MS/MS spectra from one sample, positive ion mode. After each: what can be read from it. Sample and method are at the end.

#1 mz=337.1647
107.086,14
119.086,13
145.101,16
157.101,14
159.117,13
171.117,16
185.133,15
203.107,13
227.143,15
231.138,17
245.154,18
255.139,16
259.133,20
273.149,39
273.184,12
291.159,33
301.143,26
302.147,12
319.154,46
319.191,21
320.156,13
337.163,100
Unassigned. RT = 413 s

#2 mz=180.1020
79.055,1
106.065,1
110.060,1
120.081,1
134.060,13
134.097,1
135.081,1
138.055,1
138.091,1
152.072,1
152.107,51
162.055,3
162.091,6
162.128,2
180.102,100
Fragments: 152.107 C9H14NO+, 134.060 C8H8NO+. Composition C10H14NO2+; not identified further. Likely class: Pyridines and derivatives. RT = 189 s

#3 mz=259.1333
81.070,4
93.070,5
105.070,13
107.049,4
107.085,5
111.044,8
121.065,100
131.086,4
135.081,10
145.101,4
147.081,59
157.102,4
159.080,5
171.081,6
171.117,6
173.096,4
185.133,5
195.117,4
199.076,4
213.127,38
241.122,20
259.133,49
Peaks explained: 241.122 C16H17O2+, 213.127 C15H17O+, 147.081 C10H11O+, 121.065 C8H9O+. Composition C16H19O3+; not identified further. RT = 398 s

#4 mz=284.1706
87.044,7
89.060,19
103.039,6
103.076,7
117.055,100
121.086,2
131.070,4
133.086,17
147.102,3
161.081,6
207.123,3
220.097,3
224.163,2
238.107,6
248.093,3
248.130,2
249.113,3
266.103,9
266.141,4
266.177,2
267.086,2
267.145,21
Main product ions: 117.055 C5H9O3+, 89.060 C4H9O2+. C11H26NO7+; most likely C11H22O7 as [M+NH4]+. No structure assigned. Likely class: Carboxylic acids and derivatives. RT = 204 s

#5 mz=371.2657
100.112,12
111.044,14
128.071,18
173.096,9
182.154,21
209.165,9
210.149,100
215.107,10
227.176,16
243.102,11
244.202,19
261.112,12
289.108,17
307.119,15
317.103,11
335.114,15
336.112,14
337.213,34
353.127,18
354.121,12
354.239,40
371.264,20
Fragment formulas: 354.239 C18H32N3O4+, 210.149 C12H20NO2+. C18H35N4O4+; most likely C18H34N4O4 as [M+H]+. No structure assigned. RT = 207 s.
Possible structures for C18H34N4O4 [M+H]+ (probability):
- N'-[6-[(6-amino-6-oxohexanoyl)amino]hexyl]hexanediamide, NC(=O)CCCCC(=O)NCCCCCCNC(=O)CCCCC(N)=O, p=0.44
- not listed, p=0.56

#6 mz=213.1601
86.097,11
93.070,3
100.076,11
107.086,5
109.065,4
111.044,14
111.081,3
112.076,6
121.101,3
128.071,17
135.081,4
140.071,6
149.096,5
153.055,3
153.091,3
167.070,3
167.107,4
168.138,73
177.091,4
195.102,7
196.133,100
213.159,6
Peaks explained: 196.133 C11H18NO2+, 168.138 C10H18NO+, 128.071 C6H10NO2+. Composition C11H21N2O2+; not identified further. RT = 244 s

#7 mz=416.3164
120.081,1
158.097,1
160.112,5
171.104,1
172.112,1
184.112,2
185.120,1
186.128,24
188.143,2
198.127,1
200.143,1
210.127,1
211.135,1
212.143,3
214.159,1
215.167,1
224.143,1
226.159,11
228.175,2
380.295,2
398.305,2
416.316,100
Fragment formulas: 226.159 C16H20N+, 186.128 C13H16N+. Composition C26H42NO3+; not identified further. RT = 374 s

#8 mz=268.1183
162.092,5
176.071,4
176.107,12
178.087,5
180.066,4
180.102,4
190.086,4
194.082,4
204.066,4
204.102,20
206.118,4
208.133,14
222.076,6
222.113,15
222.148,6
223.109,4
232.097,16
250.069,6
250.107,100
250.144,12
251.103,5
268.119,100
Main product ions: 250.107 C13H16NO4+, 232.097 C13H14NO3+, 204.102 C12H14NO2+. C13H18NO5+; most likely C13H17NO5 as [M+H]+. No structure assigned. RT = 117 s

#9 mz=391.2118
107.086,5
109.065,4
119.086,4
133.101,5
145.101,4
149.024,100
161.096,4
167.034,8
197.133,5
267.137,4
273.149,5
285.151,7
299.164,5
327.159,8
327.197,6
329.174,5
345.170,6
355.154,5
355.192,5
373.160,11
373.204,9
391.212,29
Fragment formulas: 345.170 C20H25O5+, 327.197 C21H27O3+, 327.159 C20H23O4+, 273.149 C17H21O3+, 167.034 C8H7O4+, 149.024 C8H5O3+. Composition C22H31O6+; not identified further. RT = 421 s

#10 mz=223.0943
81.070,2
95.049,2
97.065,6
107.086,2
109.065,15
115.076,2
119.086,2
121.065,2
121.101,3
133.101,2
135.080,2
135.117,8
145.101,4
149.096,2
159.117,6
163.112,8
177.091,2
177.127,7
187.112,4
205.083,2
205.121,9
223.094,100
Fragment formulas: 149.096 C10H13O+, 121.101 C9H13+, 109.065 C7H9O+, 97.065 C6H9O+, 95.049 C6H7O+, 81.070 C6H9+. C10H16NaO4+; most likely C10H16O4 as [M+Na]+. No structure assigned. RT = 263 s

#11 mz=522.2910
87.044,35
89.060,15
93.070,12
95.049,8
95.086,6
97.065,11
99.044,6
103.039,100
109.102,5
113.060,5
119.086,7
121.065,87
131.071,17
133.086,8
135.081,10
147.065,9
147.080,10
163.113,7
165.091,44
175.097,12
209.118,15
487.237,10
Fragment formulas: 165.091 C10H13O2+, 121.065 C8H9O+, 103.039 C4H7O3+, 87.044 C4H7O2+. C24H44NO11+; most likely C24H40O11 as [M+NH4]+. No structure assigned. RT = 430 s.
Possible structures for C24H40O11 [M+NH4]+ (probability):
- O=C(O)COCCOCCOCCOCCOCCOCCOCCOCCOc1ccccc1, p=0.27
- not listed, p=0.73

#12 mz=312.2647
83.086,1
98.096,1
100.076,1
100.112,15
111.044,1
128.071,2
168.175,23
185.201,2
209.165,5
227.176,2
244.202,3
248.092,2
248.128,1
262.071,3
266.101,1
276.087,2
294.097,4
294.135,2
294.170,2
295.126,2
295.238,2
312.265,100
Fragment formulas: 295.238 C17H31N2O2+, 244.202 C12H26N3O2+, 227.176 C12H23N2O2+, 209.165 C12H21N2O+, 168.175 C11H22N+, 100.112 C6H14N+. Composition C17H34N3O2+; not identified further. RT = 197 s

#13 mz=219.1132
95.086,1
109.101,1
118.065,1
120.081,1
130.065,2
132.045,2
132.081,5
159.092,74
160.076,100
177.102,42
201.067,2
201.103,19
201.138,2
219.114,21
Assigned ions: 201.103 C12H13N2O+, 177.102 C10H13N2O+, 160.076 C10H10NO+, 159.092 C10H11N2+, 132.081 C9H10N+. C12H15N2O2+; most likely C12H14N2O2 as [M+H]+. No structure assigned. Likely class: Indoles and derivatives. RT = 238 s.
Possible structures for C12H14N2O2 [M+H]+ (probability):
- N-Acetylserotonin, CC(=O)NCCc1c[nH]c2ccc(O)cc12, p=0.11
- 3a-acetoxyl-1,2,3,3a,8,8a-hexahydropyrrolo-[2,3-b]indol, CC(=O)OC12CCNC1Nc1ccccc12, p=0.03
- not listed, p=0.86

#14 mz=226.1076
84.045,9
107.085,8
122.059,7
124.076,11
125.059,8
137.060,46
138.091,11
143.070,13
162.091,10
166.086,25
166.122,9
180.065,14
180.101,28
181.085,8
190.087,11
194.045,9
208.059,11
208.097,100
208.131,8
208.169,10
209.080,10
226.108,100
Main product ions: 208.097 C11H14NO3+, 190.087 C11H12NO2+, 180.065 C9H10NO3+, 166.086 C9H12NO2+, 143.070 C7H11O3+, 137.060 C8H9O2+. C11H16NO4+; most likely C11H15NO4 as [M+H]+. No structure assigned. RT = 192 s

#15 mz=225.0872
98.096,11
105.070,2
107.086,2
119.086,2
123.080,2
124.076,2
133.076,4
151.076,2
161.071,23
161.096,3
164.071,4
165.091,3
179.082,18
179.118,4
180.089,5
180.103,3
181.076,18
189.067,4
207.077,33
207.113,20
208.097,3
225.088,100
Fragment formulas: 207.077 C10H11N2O3+, 189.067 C10H9N2O2+, 179.082 C9H11N2O2+, 164.071 C9H10NO2+, 161.071 C9H9N2O+, 133.076 C8H9N2+. C10H13N2O4+; most likely C10H12N2O4 as [M+H]+. No structure assigned. RT = 187 s

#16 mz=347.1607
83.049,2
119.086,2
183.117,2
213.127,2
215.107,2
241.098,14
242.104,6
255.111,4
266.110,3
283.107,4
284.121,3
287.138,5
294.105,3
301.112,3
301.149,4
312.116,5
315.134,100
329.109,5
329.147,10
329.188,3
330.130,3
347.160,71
Fragments: 315.134 C17H19N2O4+, 241.098 C14H13N2O2+. C18H23N2O5+; most likely C18H22N2O5 as [M+H]+. No structure assigned. RT = 230 s

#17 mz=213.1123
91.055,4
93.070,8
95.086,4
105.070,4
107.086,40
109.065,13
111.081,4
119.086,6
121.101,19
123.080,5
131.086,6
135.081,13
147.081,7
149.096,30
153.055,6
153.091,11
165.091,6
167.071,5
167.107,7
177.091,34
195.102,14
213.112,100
Peaks explained: 177.091 C11H13O2+, 107.086 C8H11+. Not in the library, but it fragments like 7,8-dihydroxy-3,5,7-trimethyl-8,8a-dihydro-1H-isochromen-6(7H)-one (CC1=CC2=C(C)C(=O)C(C)(O)C(O)C2CO1) offset by -12.0000 = -C. Formula C11H16O4, [M+H]+. The scaffold is a hypothesis. RT = 232 s

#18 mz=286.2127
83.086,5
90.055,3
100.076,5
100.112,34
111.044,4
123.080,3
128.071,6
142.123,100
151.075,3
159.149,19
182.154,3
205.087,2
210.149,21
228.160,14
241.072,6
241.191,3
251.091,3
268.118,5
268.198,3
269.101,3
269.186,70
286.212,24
Fragments: 269.186 C14H25N2O3+, 142.123 C8H16NO+. C14H28N3O3+; most likely C14H27N3O3 as [M+H]+. No structure assigned. RT = 198 s.
Possible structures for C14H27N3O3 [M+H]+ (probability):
- CC(=O)NCCCCCCNC(=O)CCCCC(N)=O (in silico), p=0.19
- not listed, p=0.81

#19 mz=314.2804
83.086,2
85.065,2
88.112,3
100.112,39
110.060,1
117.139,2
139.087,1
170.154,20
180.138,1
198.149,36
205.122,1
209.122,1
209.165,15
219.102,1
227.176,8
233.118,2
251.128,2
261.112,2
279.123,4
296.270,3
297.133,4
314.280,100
Main product ions: 296.270 C17H34N3O+, 227.176 C12H23N2O2+, 198.149 C11H20NO2+, 170.154 C10H20NO+, 100.112 C6H14N+, 88.112 C5H14N+. C17H36N3O2+; most likely C17H35N3O2 as [M+H]+. No structure assigned. RT = 279 s.
Possible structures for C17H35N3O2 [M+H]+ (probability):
- CCCCCNC(=O)CCCCC(=O)NCCCCCCN (in silico), p=0.20
- not listed, p=0.80

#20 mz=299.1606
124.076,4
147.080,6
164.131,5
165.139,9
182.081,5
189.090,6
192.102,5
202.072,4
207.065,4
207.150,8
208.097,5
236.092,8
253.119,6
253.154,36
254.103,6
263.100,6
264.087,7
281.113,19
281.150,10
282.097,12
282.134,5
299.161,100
Fragment formulas: 281.150 C14H21N2O4+, 253.154 C13H21N2O3+, 236.092 C12H14NO4+, 207.150 C12H19N2O+, 189.090 C12H13O2+, 165.139 C10H17N2+. Composition C14H23N2O5+; not identified further. RT = 145 s

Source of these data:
Source given for the study: environmental samples
MS platform: Q Exactive
Preparation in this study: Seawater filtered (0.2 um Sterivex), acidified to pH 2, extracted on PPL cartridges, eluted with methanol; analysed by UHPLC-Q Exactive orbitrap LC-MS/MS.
Setting: dark incubation experiment
Material: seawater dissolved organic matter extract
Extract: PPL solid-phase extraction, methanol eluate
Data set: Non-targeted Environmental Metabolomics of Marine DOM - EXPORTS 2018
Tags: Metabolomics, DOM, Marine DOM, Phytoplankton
